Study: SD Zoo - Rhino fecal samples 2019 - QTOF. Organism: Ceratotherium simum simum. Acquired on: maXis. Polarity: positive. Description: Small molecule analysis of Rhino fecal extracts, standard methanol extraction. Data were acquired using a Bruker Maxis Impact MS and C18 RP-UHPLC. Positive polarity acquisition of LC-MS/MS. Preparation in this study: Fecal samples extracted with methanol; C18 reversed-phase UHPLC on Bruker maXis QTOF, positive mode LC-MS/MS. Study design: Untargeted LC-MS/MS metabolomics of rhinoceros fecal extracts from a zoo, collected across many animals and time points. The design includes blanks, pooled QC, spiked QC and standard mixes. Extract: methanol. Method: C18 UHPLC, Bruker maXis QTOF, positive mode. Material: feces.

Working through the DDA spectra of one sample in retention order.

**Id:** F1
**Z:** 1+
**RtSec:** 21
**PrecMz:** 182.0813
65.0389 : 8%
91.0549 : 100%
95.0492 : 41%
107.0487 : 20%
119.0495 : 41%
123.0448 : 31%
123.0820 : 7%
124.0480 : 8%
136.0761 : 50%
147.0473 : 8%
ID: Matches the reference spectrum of Tyrosine. Formula C9H11NO3, ion [M+H]+, structure NC(Cc1ccc(O)cc1)C(=O)O. Alternative with the same formula: 3-Hydroxyphenylalanine (NC(Cc1cccc(O)c1)C(=O)O). Compound class: Carboxylic acids and derivatives.
Assigned peaks: 65.0389 = C5H5+ loss of C4H7NO3 | 91.0549 = C7H7+ loss of C2H5NO3 | 95.0492 = C6H7O+ loss of C3H5NO2 | 107.0487 = C7H7O+ loss of C2H5NO2 | 119.0495 = C8H7O+ loss of CH5NO2 | 136.0761 = C8H10NO+ loss of CH2O2

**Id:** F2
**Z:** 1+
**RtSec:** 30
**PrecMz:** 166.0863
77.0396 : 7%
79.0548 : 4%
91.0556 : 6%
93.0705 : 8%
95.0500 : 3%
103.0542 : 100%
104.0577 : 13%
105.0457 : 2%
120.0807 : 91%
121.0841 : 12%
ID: Phenylalanine, C9H11NO2, [M+H]+, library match (level 2). SMILES NC(Cc1ccccc1)C(=O)O.
Assigned peaks: 79.0548 = C6H7+ from *c1ccccc1 | 93.0705 = C7H9+ from *Cc1ccccc1 | 103.0542 = C8H7+ loss of CH5NO2 | 120.0807 = C8H10N+ phenylalanine immonium

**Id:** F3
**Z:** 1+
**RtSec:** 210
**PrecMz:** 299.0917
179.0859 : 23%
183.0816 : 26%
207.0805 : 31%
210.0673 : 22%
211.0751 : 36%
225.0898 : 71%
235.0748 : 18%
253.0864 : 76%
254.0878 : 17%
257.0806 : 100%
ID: The ion is C17H15O5+.
Assigned peaks: 179.0859 = C14H11+ loss of C3H4O5 | 183.0816 = C13H11O+ loss of C4H4O4 | 207.0805 = C15H11O+ loss of C2H4O4 | 210.0673 = C14H10O2+• | 211.0751 = C14H11O2+ loss of C3H4O3 | 253.0864 = C16H13O3+ loss of CH2O2 | 257.0806 = C15H13O4+ loss of C2H2O

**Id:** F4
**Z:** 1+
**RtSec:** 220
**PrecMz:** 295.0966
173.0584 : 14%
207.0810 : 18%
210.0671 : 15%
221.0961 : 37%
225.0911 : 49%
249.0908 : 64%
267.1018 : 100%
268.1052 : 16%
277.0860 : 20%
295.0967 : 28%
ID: The ion is C18H15O4+.
Assigned peaks: 207.0810 = C15H11O+ loss of C3H4O3 | 221.0961 = C16H13O+ loss of C2H2O3 | 225.0911 = C15H13O2+ loss of C3H2O2 | 249.0908 = C17H13O2+ loss of CH2O2 | 267.1018 = C17H15O3+ loss of CO | 277.0860 = C18H13O3+ loss of H2O | 295.0967 = precursor

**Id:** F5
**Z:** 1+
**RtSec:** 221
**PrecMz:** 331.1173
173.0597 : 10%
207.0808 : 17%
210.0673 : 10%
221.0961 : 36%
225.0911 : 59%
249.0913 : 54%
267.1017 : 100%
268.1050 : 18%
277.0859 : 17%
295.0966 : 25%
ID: C18H19O6+; most likely C18H18O6 as [M+H]+. No structure assigned.
Assigned peaks: 173.0597 = C11H9O2+ loss of C7H10O4 | 207.0808 = C15H11O+ loss of C3H8O5 | 221.0961 = C16H13O+ loss of C2H6O5 | 225.0911 = C15H13O2+ loss of C3H6O4 | 249.0913 = C17H13O2+ loss of CH6O4 | 267.1017 = C17H15O3+ loss of CH2O2 + H2O | 277.0859 = C18H13O3+ loss of 3 H2O | 295.0966 = C18H15O4+ loss of 2 H2O

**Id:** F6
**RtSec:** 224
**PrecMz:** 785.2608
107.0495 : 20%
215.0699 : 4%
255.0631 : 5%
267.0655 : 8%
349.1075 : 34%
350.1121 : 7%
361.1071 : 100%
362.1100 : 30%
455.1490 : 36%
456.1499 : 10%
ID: Unknown.

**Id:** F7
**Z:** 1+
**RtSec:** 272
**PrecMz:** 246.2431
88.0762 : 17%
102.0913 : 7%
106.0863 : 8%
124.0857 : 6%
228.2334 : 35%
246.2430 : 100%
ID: The ion is C14H32NO2+.
Assigned peaks: 88.0762 = C4H10NO+ loss of C10H22O | 102.0913 = C5H12NO+ loss of C9H20O | 106.0863 = C4H12NO2+ loss of C10H20 | 228.2334 = C14H30NO+ loss of H2O | 246.2430 = precursor
Chance of each structure: Myristic acid, CCCCCCCCCCCCCC(=O)O as [M+NH4]+ (0.30) | 2-[decyl(2-hydroxyethyl)amino]ethanol, CCCCCCCCCCN(CCO)CCO as [M+H]+ (0.11) | something else (0.59)

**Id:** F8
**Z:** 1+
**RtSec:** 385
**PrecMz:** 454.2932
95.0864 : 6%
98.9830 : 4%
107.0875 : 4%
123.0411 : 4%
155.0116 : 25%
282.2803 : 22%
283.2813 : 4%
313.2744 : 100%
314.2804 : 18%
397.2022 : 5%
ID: Level 3: LPE 16:0 | C21H44NO7P | [M+H]+. Branching and the place of the chain on the backbone are not determined.
Assigned peaks: 95.0864 = C7H11+ | 155.0116 = C3H8O5P+ | 282.2803 = C18H36NO+ loss of C3H9O6P | 313.2744 = C19H37O3+ loss of C2H8NO4P

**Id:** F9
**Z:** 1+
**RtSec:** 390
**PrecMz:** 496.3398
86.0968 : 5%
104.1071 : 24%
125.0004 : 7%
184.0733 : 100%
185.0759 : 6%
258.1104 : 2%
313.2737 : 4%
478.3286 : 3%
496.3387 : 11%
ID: [M+H]+ of LPC 16:0, C24H50NO7P (rule-based lipid annotation).
Assigned peaks: 86.0968 = C5H12N+ | 104.1071 = C5H14NO+ | 125.0004 = C2H6O4P+ | 184.0733 = C5H15NO4P+ | 313.2737 = C19H37O3+ loss of C5H14NO4P | 496.3387 = precursor

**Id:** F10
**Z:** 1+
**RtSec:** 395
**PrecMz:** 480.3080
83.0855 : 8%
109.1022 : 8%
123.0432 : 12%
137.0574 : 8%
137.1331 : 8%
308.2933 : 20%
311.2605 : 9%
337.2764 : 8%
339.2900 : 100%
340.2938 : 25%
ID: lysophosphatidylethanolamine; LPE 18:1; C23H46NO7P; [M+H]+. Double-bond position and branching are not determined.
Assigned peaks: 83.0855 = C6H11+ | 109.1022 = C8H13+ | 137.1331 = C10H17+ | 339.2900 = C21H39O3+ loss of C2H8NO4P

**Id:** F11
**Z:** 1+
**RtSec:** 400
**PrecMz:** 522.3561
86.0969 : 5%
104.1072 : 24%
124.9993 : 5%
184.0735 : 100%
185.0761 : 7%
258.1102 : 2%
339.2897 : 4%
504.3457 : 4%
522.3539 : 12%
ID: LPC 18:1, C26H52NO7P, [M+H]+; lysophosphatidylcholine by its class-specific fragments.
Assigned peaks: 86.0969 = C5H12N+ | 104.1072 = C5H14NO+ | 124.9993 = C2H6O4P+ | 184.0735 = C5H15NO4P+ | 504.3457 = C26H51NO6P+ loss of H2O | 522.3539 = precursor

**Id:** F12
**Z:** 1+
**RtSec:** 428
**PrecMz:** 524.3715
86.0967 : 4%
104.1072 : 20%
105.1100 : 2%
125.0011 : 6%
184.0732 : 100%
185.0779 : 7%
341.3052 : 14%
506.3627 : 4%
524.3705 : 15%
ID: Fragments are those of a lysophosphatidylcholine. Mass fits LPC 18:0, C26H54NO7P, as [M+H]+.
Assigned peaks: 86.0967 = C5H12N+ | 104.1072 = C5H14NO+ | 125.0011 = C2H6O4P+ | 184.0732 = C5H15NO4P+ | 341.3052 = C21H41O3+ loss of C5H14NO4P | 506.3627 = C26H53NO6P+ loss of H2O | 524.3705 = precursor

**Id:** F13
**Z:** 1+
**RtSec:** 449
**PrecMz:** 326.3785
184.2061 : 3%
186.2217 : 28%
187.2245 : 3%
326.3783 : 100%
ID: Didecyl-dimethylammonium, CCCCCCCCCC[N+](C)(C)CCCCCCCCCC or a close isomer (C22H48N, [M]+). Class: Organonitrogen compounds.
Assigned peaks: 184.2061 = C12H26N+ loss of C10H22 | 186.2217 = C12H28N+ loss of C10H20 | 326.3783 = precursor
Chance of each structure for C22H48N [M]+: Didecyl-dimethylammonium, CCCCCCCCCC[N+](C)(C)CCCCCCCCCC (0.96) | something else (0.04)

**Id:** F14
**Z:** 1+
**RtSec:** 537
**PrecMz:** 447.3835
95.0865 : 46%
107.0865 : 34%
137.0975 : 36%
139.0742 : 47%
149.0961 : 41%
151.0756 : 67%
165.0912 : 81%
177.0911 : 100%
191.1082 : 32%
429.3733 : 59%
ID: The ion is C29H51O3+.
Assigned peaks: 95.0865 = C7H11+ | 107.0865 = C8H11+ | 137.0975 = C9H13O+ | 149.0961 = C10H13O+ | 151.0756 = C9H11O2+ | 165.0912 = C10H13O2+ | 177.0911 = C11H13O2+ | 191.1082 = C12H15O2+ | 429.3733 = C29H49O2+ loss of H2O
Chance of each structure for C29H50O3 [M+H]+: Tocopherylquinone, CC1=C(C)C(=O)C(CCC(C)(O)CCCC(C)CCCC(C)CCCC(C)C)=C(C)C1=O (0.30) | CC1=C(C)C(=O)C2(CCC(C)CCCC(C)CCCC(C)CCCC(C)C)OC2(C)C1=O (0.18) | CC1=C(C)C2=C(CCC(C)(CCCC(C)CCCC(C)CCCC(C)C)O2)C(C)(O)C1=O (0.10) | CC1=C(C)C2(O)OC(C)(CCCC(C)CCCC(C)CCCC(C)C)CCC2=C(C)C1=O (0.06) | CC1=C(C)C(C)(O)C(=O)C2=C1OC(C)(CCCC(C)CCCC(C)CCCC(C)C)CC2 (0.04) | something else (0.32)

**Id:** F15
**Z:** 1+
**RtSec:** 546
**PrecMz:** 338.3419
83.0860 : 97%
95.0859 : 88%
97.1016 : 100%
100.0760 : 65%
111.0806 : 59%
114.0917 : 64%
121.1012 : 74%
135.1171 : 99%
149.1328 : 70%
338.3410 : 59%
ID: The ion is C22H44NO+. Class: Fatty Acyls.
Assigned peaks: 83.0860 = C6H11+ | 95.0859 = C7H11+ | 97.1016 = C7H13+ | 100.0760 = C5H10NO+ | 111.0806 = C7H11O+ | 114.0917 = C6H12NO+ | 121.1012 = C9H13+ | 135.1171 = C10H15+ | 149.1328 = C11H17+ loss of C11H27NO | 338.3410 = precursor

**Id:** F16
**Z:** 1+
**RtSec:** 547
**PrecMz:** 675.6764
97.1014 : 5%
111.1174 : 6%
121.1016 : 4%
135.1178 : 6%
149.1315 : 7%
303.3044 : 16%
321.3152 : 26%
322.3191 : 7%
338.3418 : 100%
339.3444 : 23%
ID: The ion is C44H87N2O2+.
Assigned peaks: 97.1014 = C7H13+ | 111.1174 = C8H15+ | 121.1016 = C9H13+ | 135.1178 = C10H15+ | 321.3152 = C22H41O+ | 338.3418 = C22H44NO+

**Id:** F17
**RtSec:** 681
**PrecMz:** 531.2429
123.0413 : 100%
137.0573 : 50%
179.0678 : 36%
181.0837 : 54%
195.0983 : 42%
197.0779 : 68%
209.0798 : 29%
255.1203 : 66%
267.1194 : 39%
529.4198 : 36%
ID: Unknown.

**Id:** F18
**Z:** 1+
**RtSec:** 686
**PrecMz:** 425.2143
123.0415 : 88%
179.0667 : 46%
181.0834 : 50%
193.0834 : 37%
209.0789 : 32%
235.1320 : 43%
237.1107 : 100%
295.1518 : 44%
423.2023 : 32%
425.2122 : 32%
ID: C20H34NaO8+; most likely C20H34O8 as [M+Na]+. No structure assigned.
Assigned peaks: 235.1320 = C12H20NaO3+ loss of C8H14O5 | 425.2122 = precursor
